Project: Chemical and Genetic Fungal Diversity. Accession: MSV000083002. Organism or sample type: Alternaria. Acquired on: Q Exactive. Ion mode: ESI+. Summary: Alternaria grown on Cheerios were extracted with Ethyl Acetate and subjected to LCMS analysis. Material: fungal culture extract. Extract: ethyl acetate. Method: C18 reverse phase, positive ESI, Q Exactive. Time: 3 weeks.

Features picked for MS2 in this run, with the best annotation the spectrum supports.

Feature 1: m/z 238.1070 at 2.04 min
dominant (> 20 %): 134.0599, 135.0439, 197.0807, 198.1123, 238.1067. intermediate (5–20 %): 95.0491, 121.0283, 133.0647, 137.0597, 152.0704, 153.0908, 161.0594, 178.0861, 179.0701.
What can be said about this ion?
The ion is C12H16NO4+. (p = 0.98).
Peak formulas, by exact mass: 95.0491 C6H7O+; 121.0283 C7H5O2+; 133.0647 C9H9O+; 134.0599 C8H8NO+; 135.0439 C8H7O2+; 137.0597 C8H9O2+; 152.0704 C8H10NO2+ (C4H6O2 lost); 153.0908 C9H13O2+ (C3H3NO2 lost); 161.0594 C10H9O2+ (C2H7NO2 lost); 178.0861 C10H12NO2+ (C2H4O2 lost); 179.0701 C10H11O3+ (C2H5NO lost); 197.0807 C10H13O4+ (C2H3N lost); 238.1067 precursor

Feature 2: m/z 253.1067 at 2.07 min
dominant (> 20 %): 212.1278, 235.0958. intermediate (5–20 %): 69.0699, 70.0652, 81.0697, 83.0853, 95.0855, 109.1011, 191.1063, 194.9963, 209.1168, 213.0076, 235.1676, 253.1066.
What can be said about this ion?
Ion C13H17O5+, likely [M+H]+ of C13H16O5; structure open. (p = 0.96).
Peak formulas, by exact mass: 69.0699 C5H9+; 81.0697 C6H9+; 83.0853 C6H11+; 95.0855 C7H11+; 109.1011 C8H13+; 191.1063 C12H15O2+ (CH2O3 lost); 209.1168 C12H17O3+ (CO2 lost); 235.0958 C13H15O4+ (H2O lost); 253.1066 precursor

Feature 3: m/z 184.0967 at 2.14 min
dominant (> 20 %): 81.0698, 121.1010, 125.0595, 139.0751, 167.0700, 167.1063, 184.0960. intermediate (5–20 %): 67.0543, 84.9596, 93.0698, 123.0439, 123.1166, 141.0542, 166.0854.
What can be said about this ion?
Ion C9H14NO3+, likely [M+H]+ of C9H13NO3; structure open. (p = 0.92).
Ranked candidates for C9H13NO3 [M+H]+: 0.20 3-Aipta, CC(=O)C1=C(O)C(C(C)C)NC1=O; 0.80 something else
Peak formulas, by exact mass: 67.0543 C5H7+; 81.0698 C6H9+; 93.0698 C7H9+ (C2H5NO3 lost); 123.0439 C7H7O2+ (C2H7NO lost); 125.0595 C7H9O2+ (C2H5NO lost); 139.0751 C8H11O2+ (CH3NO lost); 141.0542 C7H9O3+ (C2H5N lost); 166.0854 C9H12NO2+ (H2O lost); 167.0700 C9H11O3+ (NH3 lost); 184.0960 precursor

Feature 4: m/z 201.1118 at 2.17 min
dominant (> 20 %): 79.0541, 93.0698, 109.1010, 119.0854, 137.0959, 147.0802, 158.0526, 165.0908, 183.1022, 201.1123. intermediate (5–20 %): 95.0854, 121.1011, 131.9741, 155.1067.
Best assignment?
The ion is C10H17O4+. (p = 1.00).
Peak formulas, by exact mass: 79.0541 C6H7+; 93.0698 C7H9+; 95.0854 C7H11+; 109.1010 C8H13+ (C2H4O4 lost); 119.0854 C9H11+ (CH6O4 lost); 137.0959 C9H13O+ (CH2O2 + H2O lost); 147.0802 C10H11O+ (3 H2O lost); 155.1067 C9H15O2+ (CH2O2 lost); 165.0908 C10H13O2+ (2 H2O lost); 183.1022 C10H15O3+ (H2O lost); 201.1123 precursor

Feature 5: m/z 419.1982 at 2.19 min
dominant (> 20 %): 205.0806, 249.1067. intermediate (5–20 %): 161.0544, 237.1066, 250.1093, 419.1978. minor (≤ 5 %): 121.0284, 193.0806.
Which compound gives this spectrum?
Unknown.

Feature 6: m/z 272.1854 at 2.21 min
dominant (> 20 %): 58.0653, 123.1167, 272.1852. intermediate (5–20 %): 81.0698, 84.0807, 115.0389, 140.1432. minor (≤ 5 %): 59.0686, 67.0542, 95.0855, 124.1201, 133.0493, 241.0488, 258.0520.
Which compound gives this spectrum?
Ion C14H26NO4+, likely [M+H]+ of C14H25NO4; structure open. Class: Fatty Acyls. (p = 0.97).
Ranked candidates for C14H25NO4 [M+H]+: 0.25 COC(=O)CCC(=O)OC1CC(C)(C)NC(C)(C)C1; 0.23 CC1(C)CC(OC(=O)CCCC(=O)O)CC(C)(C)N1; 0.04 CC(CC(=O)OC1CC(C)(C)NC(C)(C)C1)C(=O)O; 0.48 something else
Peak formulas, by exact mass: 58.0653 C3H8N+; 81.0698 C6H9+; 84.0807 C5H10N+; 115.0389 C5H7O3+; 123.1167 C9H15+; 140.1432 C9H18N+; 272.1852 precursor

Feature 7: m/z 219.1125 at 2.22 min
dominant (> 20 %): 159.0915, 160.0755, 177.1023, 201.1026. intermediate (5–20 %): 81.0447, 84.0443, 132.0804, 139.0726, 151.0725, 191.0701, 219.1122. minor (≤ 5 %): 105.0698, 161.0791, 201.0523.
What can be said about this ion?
Ion C12H15N2O2+, likely [M+H]+ of C12H14N2O2; structure open. Class: Indoles and derivatives. (p = 0.83).
Peak formulas, by exact mass: 81.0447 C4H5N2+; 84.0443 C4H6NO+; 105.0698 C8H9+; 132.0804 C9H10N+ (C3H5NO2 lost); 159.0915 C10H11N2+ (C2H4O2 lost); 160.0755 C10H10NO+ (C2H5NO lost); 177.1023 C10H13N2O+ (C2H2O lost); 201.1026 C12H13N2O+ (H2O lost); 219.1122 precursor

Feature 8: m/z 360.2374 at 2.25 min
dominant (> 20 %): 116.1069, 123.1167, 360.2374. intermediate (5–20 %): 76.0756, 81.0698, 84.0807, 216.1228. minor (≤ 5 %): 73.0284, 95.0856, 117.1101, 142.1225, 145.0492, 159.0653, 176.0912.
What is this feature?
Ion C18H34NO6+, likely [M+H]+ of C18H33NO6; structure open. (p = 0.95).
Peak formulas, by exact mass: 76.0756 C3H10NO+; 81.0698 C6H9+; 84.0807 C5H10N+; 116.1069 C6H14NO+; 123.1167 C9H15+; 142.1225 C8H16NO+; 145.0492 C6H9O4+; 216.1228 C10H18NO4+; 360.2374 precursor

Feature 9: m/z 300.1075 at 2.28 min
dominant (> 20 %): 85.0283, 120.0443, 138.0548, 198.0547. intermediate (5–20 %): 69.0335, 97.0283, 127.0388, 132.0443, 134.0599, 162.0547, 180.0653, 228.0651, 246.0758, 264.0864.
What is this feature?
Ion C13H18NO7+, likely [M+H]+ of C13H17NO7; structure open. (p = 1.00).
Ranked candidates for C13H17NO7 [M+H]+: 0.36 O=C(O)c1ccccc1NC1OC(CO)C(O)C(O)C1O; 0.05 anthraniloyl-O-glucose, Nc1ccccc1C(=O)OC1OC(CO)C(O)C(O)C1O; 0.59 something else
Peak formulas, by exact mass: 69.0335 C4H5O+; 85.0283 C4H5O2+; 97.0283 C5H5O2+; 120.0443 C7H6NO+; 127.0388 C6H7O3+; 132.0443 C8H6NO+; 134.0599 C8H8NO+; 138.0548 C7H8NO2+; 162.0547 C9H8NO2+; 180.0653 C9H10NO3+; 198.0547 C12H8NO2+; 228.0651 C13H10NO3+ (H8O4 lost); 246.0758 C13H12NO4+ (3 H2O lost); 264.0864 C13H14NO5+ (2 H2O lost)

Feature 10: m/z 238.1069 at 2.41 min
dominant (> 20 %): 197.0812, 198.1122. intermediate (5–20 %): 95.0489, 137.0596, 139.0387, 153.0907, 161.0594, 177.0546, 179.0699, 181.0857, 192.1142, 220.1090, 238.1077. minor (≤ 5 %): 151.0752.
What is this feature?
The ion is C12H16NO4+. (p = 0.99).
Peak formulas, by exact mass: 95.0489 C6H7O+; 137.0596 C8H9O2+; 139.0387 C7H7O3+ (C5H9NO lost); 151.0752 C9H11O2+ (C3H5NO2 lost); 153.0907 C9H13O2+ (C3H3NO2 lost); 161.0594 C10H9O2+ (C2H7NO2 lost); 177.0546 C10H9O3+ (C2H7NO lost); 179.0699 C10H11O3+ (C2H5NO lost); 181.0857 C10H13O3+ (C2H3NO lost); 197.0812 C10H13O4+ (C2H3N lost); 238.1077 precursor

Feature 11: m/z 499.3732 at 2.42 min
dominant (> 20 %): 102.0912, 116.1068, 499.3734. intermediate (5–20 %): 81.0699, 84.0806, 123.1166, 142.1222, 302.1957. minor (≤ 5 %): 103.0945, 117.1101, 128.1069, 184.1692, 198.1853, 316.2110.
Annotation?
Ion C27H51N2O6+, likely [M+H]+ of C27H50N2O6; structure open. (p = 0.97).
Peak formulas, by exact mass: 81.0699 C6H9+; 84.0806 C5H10N+; 102.0912 C5H12NO+; 116.1068 C6H14NO+; 123.1166 C9H15+; 142.1222 C8H16NO+; 184.1692 C11H22NO+; 198.1853 C12H24NO+; 302.1957 C15H28NO5+; 316.2110 C16H30NO5+; 499.3734 precursor

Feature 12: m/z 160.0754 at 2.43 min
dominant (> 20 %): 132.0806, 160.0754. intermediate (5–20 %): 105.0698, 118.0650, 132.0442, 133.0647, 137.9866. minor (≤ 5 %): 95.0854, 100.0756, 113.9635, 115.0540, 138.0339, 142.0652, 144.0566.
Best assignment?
The ion is C10H10NO+. (p = 1.00).
Peak formulas, by exact mass: 105.0698 C8H9+ (C2HNO lost); 115.0540 C9H7+ (CH3NO lost); 118.0650 C8H8N+ (C2H2O lost); 132.0442 C8H6NO+ (C2H4 lost); 132.0806 C9H10N+ (CO lost); 133.0647 C9H9O+ (HCN lost); 142.0652 C10H8N+ (H2O lost); 144.0566 C10H8O+•; 160.0754 precursor

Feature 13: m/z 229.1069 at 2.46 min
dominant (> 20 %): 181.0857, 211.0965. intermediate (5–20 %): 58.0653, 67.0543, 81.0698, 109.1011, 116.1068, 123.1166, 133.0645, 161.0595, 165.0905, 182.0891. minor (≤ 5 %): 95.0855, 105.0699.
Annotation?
Ion C11H17O5+, likely [M+H]+ of C11H16O5; structure open. (p = 0.99).
Peak formulas, by exact mass: 67.0543 C5H7+; 81.0698 C6H9+; 95.0855 C7H11+; 105.0699 C8H9+; 109.1011 C8H13+; 123.1166 C9H15+; 133.0645 C9H9O+ (C2H8O4 lost); 161.0595 C10H9O2+ (CH8O3 lost); 165.0905 C10H13O2+ (CH2O2 + H2O lost); 181.0857 C10H13O3+ (CH4O2 lost); 211.0965 C11H15O4+ (H2O lost)

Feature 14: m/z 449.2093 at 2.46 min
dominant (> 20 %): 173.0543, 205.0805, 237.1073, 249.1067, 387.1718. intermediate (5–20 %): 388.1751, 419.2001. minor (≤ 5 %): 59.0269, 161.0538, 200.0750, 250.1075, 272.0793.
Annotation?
Unassigned.

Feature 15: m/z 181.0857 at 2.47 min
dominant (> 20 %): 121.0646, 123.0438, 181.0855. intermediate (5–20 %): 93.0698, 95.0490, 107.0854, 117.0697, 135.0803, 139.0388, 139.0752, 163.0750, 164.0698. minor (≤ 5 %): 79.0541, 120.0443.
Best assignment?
The ion is C10H13O3+. (p = 1.00).
Peak formulas, by exact mass: 79.0541 C6H7+; 93.0698 C7H9+ (C3H4O3 lost); 95.0490 C6H7O+ (C4H6O2 lost); 107.0854 C8H11+ (C2H2O3 lost); 117.0697 C9H9+ (CH2O2 + H2O lost); 121.0646 C8H9O+ (C2H4O2 lost); 123.0438 C7H7O2+ (C3H6O lost); 135.0803 C9H11O+ (CH2O2 lost); 139.0388 C7H7O3+ (C3H6 lost); 139.0752 C8H11O2+ (C2H2O lost); 163.0750 C10H11O2+ (H2O lost); 181.0855 precursor

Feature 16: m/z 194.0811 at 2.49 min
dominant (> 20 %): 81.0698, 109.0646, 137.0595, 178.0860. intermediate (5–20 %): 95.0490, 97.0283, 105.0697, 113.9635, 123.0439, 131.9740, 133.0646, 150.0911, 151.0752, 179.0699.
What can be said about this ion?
The ion is C10H12NO3+. (p = 0.96).
Peak formulas, by exact mass: 81.0698 C6H9+; 95.0490 C6H7O+ (C4H5NO2 lost); 97.0283 C5H5O2+ (C5H7NO lost); 105.0697 C8H9+ (C2H3NO3 lost); 109.0646 C7H9O+ (C3H3NO2 lost); 123.0439 C7H7O2+ (C3H5NO lost); 133.0646 C9H9O+ (CH3NO2 lost); 137.0595 C8H9O2+ (C2H3NO lost); 150.0911 C9H12NO+ (CO2 lost); 151.0752 C9H11O2+ (HNCO lost)

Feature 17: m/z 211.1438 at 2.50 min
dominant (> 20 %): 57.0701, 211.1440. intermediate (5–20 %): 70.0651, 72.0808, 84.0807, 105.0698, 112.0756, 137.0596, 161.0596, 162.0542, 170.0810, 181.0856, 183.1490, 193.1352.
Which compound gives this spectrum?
The ion is C11H19N2O2+. (p = 0.91).
Peak formulas, by exact mass: 57.0701 C4H9+; 70.0651 C4H8N+; 72.0808 C4H10N+; 84.0807 C5H10N+; 105.0698 C8H9+; 112.0756 C6H10NO+ (C5H9NO lost); 137.0596 C8H9O2+ (C3H10N2 lost); 183.1490 C10H19N2O+ (CO lost); 211.1440 precursor

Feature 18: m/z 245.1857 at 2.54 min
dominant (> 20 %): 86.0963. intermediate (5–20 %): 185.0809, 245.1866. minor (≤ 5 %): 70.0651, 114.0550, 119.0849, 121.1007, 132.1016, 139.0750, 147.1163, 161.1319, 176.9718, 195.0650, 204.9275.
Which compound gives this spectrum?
Ion C12H25N2O3+, likely [M+H]+ of C12H24N2O3; structure open. Class: Carboxylic acids and derivatives. (p = 0.93).
Ranked candidates for C12H24N2O3 [M+H]+: 0.06 Isoleucylisoleucine, CCC(C)C(N)C(=O)NC(C(=O)O)C(C)CC; 0.05 Leucylleucine, CC(C)CC(N)C(=O)NC(CC(C)C)C(=O)O; 0.05 H-Leu-Ile-OH, CCC(C)C(NC(=O)C(N)CC(C)C)C(=O)O; 0.04 H-Ile-Leu-OH, CCC(C)C(N)C(=O)NC(CC(C)C)C(=O)O; 0.80 something else
Peak formulas, by exact mass: 86.0963 C5H12N+; 132.1016 C6H14NO2+; 245.1866 precursor

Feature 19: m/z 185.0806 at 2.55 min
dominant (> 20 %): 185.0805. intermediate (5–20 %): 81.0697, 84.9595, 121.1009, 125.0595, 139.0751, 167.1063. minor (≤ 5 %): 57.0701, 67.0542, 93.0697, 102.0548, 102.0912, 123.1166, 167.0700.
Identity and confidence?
Ion C9H13O4+, likely [M+H]+ of C9H12O4; structure open. (p = 0.95).
Peak formulas, by exact mass: 57.0701 C4H9+; 67.0542 C5H7+; 81.0697 C6H9+; 93.0697 C7H9+ (C2H4O4 lost); 125.0595 C7H9O2+ (C2H4O2 lost); 139.0751 C8H11O2+ (CH2O2 lost); 167.0700 C9H11O3+ (H2O lost); 185.0805 precursor

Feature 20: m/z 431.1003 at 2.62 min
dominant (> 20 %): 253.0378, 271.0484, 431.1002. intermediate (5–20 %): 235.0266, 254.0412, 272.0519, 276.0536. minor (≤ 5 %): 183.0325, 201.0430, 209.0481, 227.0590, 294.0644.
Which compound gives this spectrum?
Unknown.

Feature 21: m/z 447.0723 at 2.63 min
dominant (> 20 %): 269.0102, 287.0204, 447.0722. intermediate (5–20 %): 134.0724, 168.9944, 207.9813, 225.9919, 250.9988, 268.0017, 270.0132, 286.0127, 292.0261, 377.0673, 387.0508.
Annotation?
No annotation.

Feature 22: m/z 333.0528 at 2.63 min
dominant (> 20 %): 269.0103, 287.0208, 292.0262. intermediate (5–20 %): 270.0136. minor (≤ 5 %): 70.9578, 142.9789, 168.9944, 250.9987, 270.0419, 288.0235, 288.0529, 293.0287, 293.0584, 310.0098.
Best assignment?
Unassigned.

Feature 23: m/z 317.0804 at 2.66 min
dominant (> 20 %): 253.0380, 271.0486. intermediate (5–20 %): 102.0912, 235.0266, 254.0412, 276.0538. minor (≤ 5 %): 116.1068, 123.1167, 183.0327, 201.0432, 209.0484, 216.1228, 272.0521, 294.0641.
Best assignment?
Not annotated.

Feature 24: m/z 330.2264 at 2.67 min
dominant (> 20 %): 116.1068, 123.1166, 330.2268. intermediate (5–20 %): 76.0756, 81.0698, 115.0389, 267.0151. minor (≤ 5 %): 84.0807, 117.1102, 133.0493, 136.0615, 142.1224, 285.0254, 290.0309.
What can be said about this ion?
Ion C17H32NO5+, likely [M+H]+ of C17H31NO5; structure open. Class: Fatty Acyls. (p = 0.96).
Ranked candidates for C17H31NO5 [M+H]+: 0.09 COCCN1C(C)(C)CC(OC(=O)CCCC(=O)O)CC1(C)C (in silico); 0.06 COCCN1C(C)(C)CC(OC(=O)CCC(=O)OC)CC1(C)C (in silico); 0.85 something else
Peak formulas, by exact mass: 76.0756 C3H10NO+; 81.0698 C6H9+; 84.0807 C5H10N+; 115.0389 C5H7O3+; 116.1068 C6H14NO+; 123.1166 C9H15+; 330.2268 precursor

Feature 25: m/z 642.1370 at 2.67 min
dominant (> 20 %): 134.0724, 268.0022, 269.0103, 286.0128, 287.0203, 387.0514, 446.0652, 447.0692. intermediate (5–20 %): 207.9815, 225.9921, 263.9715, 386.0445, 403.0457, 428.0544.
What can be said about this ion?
No annotation.

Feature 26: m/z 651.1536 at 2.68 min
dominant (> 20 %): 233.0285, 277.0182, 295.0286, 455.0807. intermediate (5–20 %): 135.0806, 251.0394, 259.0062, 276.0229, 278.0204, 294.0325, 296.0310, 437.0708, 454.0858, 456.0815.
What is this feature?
Unknown.

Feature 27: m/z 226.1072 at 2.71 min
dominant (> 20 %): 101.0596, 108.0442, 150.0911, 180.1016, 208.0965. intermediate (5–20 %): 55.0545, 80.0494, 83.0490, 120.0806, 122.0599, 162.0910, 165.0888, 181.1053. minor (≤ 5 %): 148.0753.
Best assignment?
Ion C11H16NO4+, likely [M+H]+ of C11H15NO4; structure open. (p = 1.00).
Ranked candidates for C11H15NO4 [M+H]+: 0.11 5-[2-formyl-5-(hydroxymethyl)pyrrol-1-yl]pentanoic acid, O=Cc1ccc(CO)n1CCCCC(=O)O (in silico); 0.89 something else
Peak formulas, by exact mass: 55.0545 C4H7+; 80.0494 C5H6N+; 83.0490 C5H7O+; 101.0596 C5H9O2+; 108.0442 C6H6NO+; 120.0806 C8H10N+; 122.0599 C7H8NO+; 148.0753 C9H10NO+ (C2H6O3 lost); 150.0911 C9H12NO+ (C2H4O3 lost); 162.0910 C10H12NO+ (CH2O2 + H2O lost); 180.1016 C10H14NO2+ (CH2O2 lost); 208.0965 C11H14NO3+ (H2O lost)

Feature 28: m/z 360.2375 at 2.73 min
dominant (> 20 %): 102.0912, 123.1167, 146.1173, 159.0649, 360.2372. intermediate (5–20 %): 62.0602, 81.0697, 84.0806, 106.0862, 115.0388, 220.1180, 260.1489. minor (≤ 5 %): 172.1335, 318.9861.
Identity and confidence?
Ion C18H34NO6+, likely [M+H]+ of C18H33NO6; structure open. (p = 0.98).
Ranked candidates for C18H33NO6 [M+H]+: 0.04 COC(=O)CCC(=O)OC1CC(C)(C)N(OCC(C)(C)O)C(C)(C)C1; 0.03 CC(C)(O)CON1C(C)(C)CC(OC(=O)CCCC(=O)O)CC1(C)C; 0.03 CC1(C)CC(O)CC(C)(C)N1CCOCCOC(=O)CCCC(=O)O (in silico); 0.90 something else
Peak formulas, by exact mass: 62.0602 C2H8NO+; 81.0697 C6H9+; 84.0806 C5H10N+; 102.0912 C5H12NO+; 106.0862 C4H12NO2+; 115.0388 C5H7O3+; 123.1167 C9H15+; 146.1173 C7H16NO2+; 159.0649 C7H11O4+; 172.1335 C9H18NO2+; 220.1180 C9H18NO5+; 260.1489 C12H22NO5+; 360.2372 precursor

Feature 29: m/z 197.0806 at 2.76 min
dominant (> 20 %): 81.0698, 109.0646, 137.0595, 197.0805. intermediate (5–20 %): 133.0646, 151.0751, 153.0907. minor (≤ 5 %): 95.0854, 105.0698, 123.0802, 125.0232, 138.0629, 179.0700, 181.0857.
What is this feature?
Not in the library, but it fragments like Terrein (CCCC1CC(=O)C(=O)C1=O) offset by +42.0106 = +C2H2O. That gives C10H12O4 ([M+H]+). Probably an acetyl group added; the site is not known. Treat the relationship as a lead only.
Peak formulas, by exact mass: 81.0698 C6H9+; 109.0646 C7H9O+ (C3H4O3 lost); 123.0802 C8H11O+ (C2H2O3 lost); 133.0646 C9H9O+ (CH2O2 + H2O lost); 137.0595 C8H9O2+ (C2H4O2 lost); 151.0751 C9H11O2+ (CH2O2 lost); 179.0700 C10H11O3+ (H2O lost); 197.0805 precursor

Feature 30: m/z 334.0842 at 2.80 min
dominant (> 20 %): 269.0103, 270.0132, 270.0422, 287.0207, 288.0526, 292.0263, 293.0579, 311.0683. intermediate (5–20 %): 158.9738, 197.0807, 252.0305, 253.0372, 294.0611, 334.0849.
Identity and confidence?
No annotation.

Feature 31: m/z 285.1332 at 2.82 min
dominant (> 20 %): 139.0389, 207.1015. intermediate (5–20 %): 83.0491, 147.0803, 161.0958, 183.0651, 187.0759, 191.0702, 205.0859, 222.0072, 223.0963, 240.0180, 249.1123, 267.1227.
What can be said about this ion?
Ion C14H21O6+, likely [M+H]+ of C14H20O6; structure open. (p = 0.97).
Peak formulas, by exact mass: 83.0491 C5H7O+; 139.0389 C7H7O3+; 147.0803 C10H11O+; 161.0958 C11H13O+; 183.0651 C9H11O4+; 187.0759 C12H11O2+ (C2H10O4 lost); 191.0702 C11H11O3+ (C3H10O3 lost); 205.0859 C12H13O3+ (C2H8O3 lost); 207.1015 C12H15O3+ (C2H6O3 lost); 223.0963 C12H15O4+ (C2H6O2 lost); 249.1123 C14H17O4+ (2 H2O lost); 267.1227 C14H19O5+ (H2O lost)

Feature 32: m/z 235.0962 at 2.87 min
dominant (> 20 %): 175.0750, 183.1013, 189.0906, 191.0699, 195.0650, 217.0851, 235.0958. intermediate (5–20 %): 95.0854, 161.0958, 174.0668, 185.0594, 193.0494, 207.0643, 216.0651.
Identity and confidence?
Ion C13H15O4+, likely [M+H]+ of C13H14O4; structure open. (p = 0.81).
Peak formulas, by exact mass: 95.0854 C7H11+; 161.0958 C11H13O+ (C2H2O3 lost); 175.0750 C11H11O2+ (C2H4O2 lost); 185.0594 C12H9O2+ (CH6O2 lost); 189.0906 C12H13O2+ (CH2O2 lost); 191.0699 C11H11O3+ (C2H4O lost); 193.0494 C10H9O4+ (C3H6 lost); 195.0650 C10H11O4+ (C3H4 lost); 207.0643 C11H11O4+ (C2H4 lost); 217.0851 C13H13O3+ (H2O lost); 235.0958 precursor

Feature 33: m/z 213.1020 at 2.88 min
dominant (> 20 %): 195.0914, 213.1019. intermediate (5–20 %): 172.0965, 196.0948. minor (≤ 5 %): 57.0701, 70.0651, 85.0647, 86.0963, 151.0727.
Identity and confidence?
Ion C13H13N2O+, likely [M+H]+ of C13H12N2O; structure open. (p = 0.99).
Ranked candidates for C13H12N2O [M+H]+: 0.16 Cordysinin C, CC(O)c1nccc2c1[nH]c1ccccc12; 0.10 2-(9H-beta-Carbolin-1-yl)ethanol, OCCc1nccc2c1[nH]c1ccccc12; 0.74 something else
Peak formulas, by exact mass: 195.0914 C13H11N2+ (H2O lost); 213.1019 precursor
